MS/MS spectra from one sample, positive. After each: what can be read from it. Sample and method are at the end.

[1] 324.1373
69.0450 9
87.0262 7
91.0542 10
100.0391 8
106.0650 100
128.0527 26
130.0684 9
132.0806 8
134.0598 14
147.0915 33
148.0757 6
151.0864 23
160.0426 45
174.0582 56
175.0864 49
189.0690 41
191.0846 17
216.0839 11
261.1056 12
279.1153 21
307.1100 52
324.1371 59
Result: Ion formula C15H22N3O3S+; adduct and structure open. Class: Carboxylic acids and derivatives. RT = 1.0 min.
Fragment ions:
69.0450 C3H5N2+
87.0262 C4H7S+
91.0542 C7H7+
100.0391 C4H6NO2+
106.0650 C7H8N+
128.0527 C6H10NS+
130.0684 C6H12NS+
132.0806 C9H10N+
134.0598 C8H8NO+
147.0915 C9H11N2+
148.0757 C9H10NO+
151.0864 C8H11N2O+
160.0426 C6H10NO2S+
174.0582 C7H12NO2S+
175.0864 C10H11N2O+
189.0690 C7H13N2O2S+
191.0846 C7H15N2O2S+
216.0839 C13H14NS+
261.1056 C14H17N2OS+
279.1153 C14H19N2O2S+
307.1100 C15H19N2O3S+
324.1371 precursor

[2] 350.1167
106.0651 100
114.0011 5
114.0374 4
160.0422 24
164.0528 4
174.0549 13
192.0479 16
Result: Putatively Ampicillin (C16H19N3O4S, [M+H]+): CC1(C)SC2C(NC(=O)C(N)c3ccccc3)C(=O)N2C1C(=O)O. Compound class: Organoheterocyclic compounds / Lactams. RT = 1.4 min.
Fragment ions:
106.0651 C7H8N+ (*C(N)c1ccccc1)
114.0011 C4H4NOS+
114.0374 C5H8NS+
160.0422 C6H10NO2S+
164.0528 C9H10NS+
174.0549 C10H8NO2+
192.0479 C10H10NOS+

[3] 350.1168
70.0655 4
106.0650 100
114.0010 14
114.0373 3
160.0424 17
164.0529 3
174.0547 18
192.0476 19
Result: Putatively Ampicillin (C16H19N3O4S, [M+H]+): CC1(C)SC2C(NC(=O)C(N)c3ccccc3)C(=O)N2C1C(=O)O. Belongs to Organoheterocyclic compounds > Lactams. RT = 2.1 min.
Fragment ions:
70.0655 C4H8N+
106.0650 C7H8N+ (*C(N)c1ccccc1)
114.0010 C4H4NOS+
114.0373 C5H8NS+
160.0424 C6H10NO2S+
164.0529 C9H10NS+
174.0547 C10H8NO2+
192.0476 C10H10NOS+

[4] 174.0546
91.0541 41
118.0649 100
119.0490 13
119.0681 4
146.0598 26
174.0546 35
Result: Ion formula C10H8NO2+; adduct and structure open. Co-elutes with scan 3, which gives this ion as a fragment: possibly formed in the source. RT = 2.2 min.
Fragment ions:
91.0541 C7H7+
118.0649 C8H8N+
119.0490 C8H7O+
146.0598 C9H8NO+
174.0546 precursor

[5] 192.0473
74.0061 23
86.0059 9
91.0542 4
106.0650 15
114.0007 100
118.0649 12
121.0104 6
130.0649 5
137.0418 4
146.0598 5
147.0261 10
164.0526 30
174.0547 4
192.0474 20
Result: Ion formula C10H10NOS+; adduct and structure open. Possibly an in-source product of scan 3. RT = 2.2 min.
Fragment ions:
74.0061 C2H4NS+
86.0059 C3H4NS+
91.0542 C7H7+
106.0650 C7H8N+
114.0007 C4H4NOS+
118.0649 C8H8N+
121.0104 C7H5S+
130.0649 C9H8N+
146.0598 C9H8NO+
147.0261 C9H7S+
164.0526 C9H10NS+
192.0474 precursor

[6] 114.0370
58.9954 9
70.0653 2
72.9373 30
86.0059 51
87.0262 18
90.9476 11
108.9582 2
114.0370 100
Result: Ion formula C5H8NS+; adduct and structure open. RT = 2.2 min.
Candidates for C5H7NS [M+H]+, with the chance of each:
4,5-dimethylthiazole, Cc1ncsc1C, p=0.19
4-ethenyl-4,5-dihydro-1,3-thiazole, C=CC1CSC=N1, p=0.04
something else, p=0.77
Fragment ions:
58.9954 C2H3S+
86.0059 C3H4NS+
87.0262 C4H7S+
114.0370 precursor

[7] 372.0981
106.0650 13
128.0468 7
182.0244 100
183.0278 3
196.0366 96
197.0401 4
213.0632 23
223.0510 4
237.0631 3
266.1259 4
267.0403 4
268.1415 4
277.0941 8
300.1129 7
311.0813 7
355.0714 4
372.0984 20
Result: [M+Na]+ of Ampicillin (C16H19N3O4S); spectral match. CC1(C)SC2C(NC(=O)C(N)c3ccccc3)C(=O)N2C1C(=O)O. Compound class: Organoheterocyclic compounds > Lactams. RT = 2.2 min.
Fragment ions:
106.0650 C7H8N+ (*C(N)c1ccccc1)
128.0468 C7H7NNa+
196.0366 C10H7NNaO2+
213.0632 C10H10N2NaO2+
237.0631 C12H10N2NaO2+
266.1259 C14H17N3NaO+
267.0403 C9H12N2NaO4S+
268.1415 C14H19N3NaO+
277.0941 C15H14N2NaO2+
300.1129 C14H19N3NaOS+
311.0813 C15H16N2NaO2S+
355.0714 C16H16N2NaO4S+
372.0984 precursor

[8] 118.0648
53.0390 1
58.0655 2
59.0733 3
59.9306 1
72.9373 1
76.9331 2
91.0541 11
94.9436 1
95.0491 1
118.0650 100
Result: Ion formula C8H8N+; adduct and structure open. RT = 2.2 min.
Fragment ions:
53.0390 C4H5+
91.0541 C7H7+
118.0650 precursor

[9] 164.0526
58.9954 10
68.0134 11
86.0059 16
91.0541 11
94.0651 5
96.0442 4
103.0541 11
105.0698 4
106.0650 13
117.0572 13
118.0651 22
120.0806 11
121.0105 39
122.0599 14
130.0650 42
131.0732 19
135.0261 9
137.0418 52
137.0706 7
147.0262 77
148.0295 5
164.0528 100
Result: Ion formula C9H10NS+; adduct and structure open. RT = 2.2 min.
Fragment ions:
58.9954 C2H3S+
86.0059 C3H4NS+
91.0541 C7H7+
94.0651 C6H8N+
103.0541 C8H7+
105.0698 C8H9+
106.0650 C7H8N+
117.0572 C8H7N+•
118.0651 C8H8N+
120.0806 C8H10N+
121.0105 C7H5S+
130.0650 C9H8N+
131.0732 C9H9N+•
135.0261 C8H7S+
137.0418 C8H9S+
147.0262 C9H7S+
164.0528 precursor

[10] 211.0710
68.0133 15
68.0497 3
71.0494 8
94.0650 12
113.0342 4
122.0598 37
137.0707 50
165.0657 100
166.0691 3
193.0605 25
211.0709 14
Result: C9H11N2O4+; most likely C9H10N2O4 as [M+H]+. No structure assigned. RT = 2.2 min.
Fragment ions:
68.0133 C3H2NO+
71.0494 C4H7O+
94.0650 C6H8N+
122.0598 C7H8NO+
137.0707 C7H9N2O+
165.0657 C8H9N2O2+
193.0605 C9H9N2O3+
211.0709 precursor

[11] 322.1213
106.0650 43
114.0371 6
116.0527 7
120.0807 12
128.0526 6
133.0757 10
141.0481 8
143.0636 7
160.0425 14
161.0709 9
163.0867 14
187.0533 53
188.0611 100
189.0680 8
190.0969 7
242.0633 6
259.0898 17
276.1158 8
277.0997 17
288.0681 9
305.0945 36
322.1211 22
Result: Best formula C15H19N3O3S as [M+H]+; not identified further. RT = 2.2 min.
Fragment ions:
106.0650 C7H8N+
114.0371 C5H8NS+
116.0527 C5H10NS+
120.0807 C8H10N+
128.0526 C6H10NS+
133.0757 C8H9N2+
141.0481 C6H9N2S+
143.0636 C6H11N2S+
160.0425 C6H10NO2S+
161.0709 C9H9N2O+
163.0867 C9H11N2O+
187.0533 C7H11N2O2S+
190.0969 C10H12N3O+
242.0633 C14H12NOS+
259.0898 C14H15N2OS+
276.1158 C14H18N3OS+
277.0997 C14H17N2O2S+
305.0945 C15H17N2O3S+
322.1211 precursor

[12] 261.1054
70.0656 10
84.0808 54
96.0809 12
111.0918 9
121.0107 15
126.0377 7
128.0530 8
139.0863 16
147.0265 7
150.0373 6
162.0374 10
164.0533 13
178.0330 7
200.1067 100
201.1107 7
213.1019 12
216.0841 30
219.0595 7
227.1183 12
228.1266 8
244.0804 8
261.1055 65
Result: Best ion formula, uncertain: C14H17N2OS+. RT = 2.2 min.
Fragment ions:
70.0656 C4H8N+
84.0808 C5H10N+
96.0809 C6H10N+
111.0918 C6H11N2+
121.0107 C7H5S+
126.0377 C6H8NS+
128.0530 C6H10NS+
139.0863 C7H11N2O+
147.0265 C9H7S+
150.0373 C8H8NS+
162.0374 C9H8NS+
164.0533 C9H10NS+
178.0330 C9H8NOS+
200.1067 C13H14NO+
213.1019 C13H13N2O+
216.0841 C13H14NS+
219.0595 C11H11N2OS+
227.1183 C14H15N2O+
261.1055 precursor

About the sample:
Species named by the depositors: Mus musculus
Acquired on: Q Exactive
Study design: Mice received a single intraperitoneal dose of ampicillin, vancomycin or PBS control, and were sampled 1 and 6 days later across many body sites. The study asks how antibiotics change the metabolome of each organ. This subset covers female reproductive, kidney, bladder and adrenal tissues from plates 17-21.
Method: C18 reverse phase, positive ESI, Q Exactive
Study: ABX 3D Mouse Plates 17-21
Tags: Antibiotics, mouse models
MassIVE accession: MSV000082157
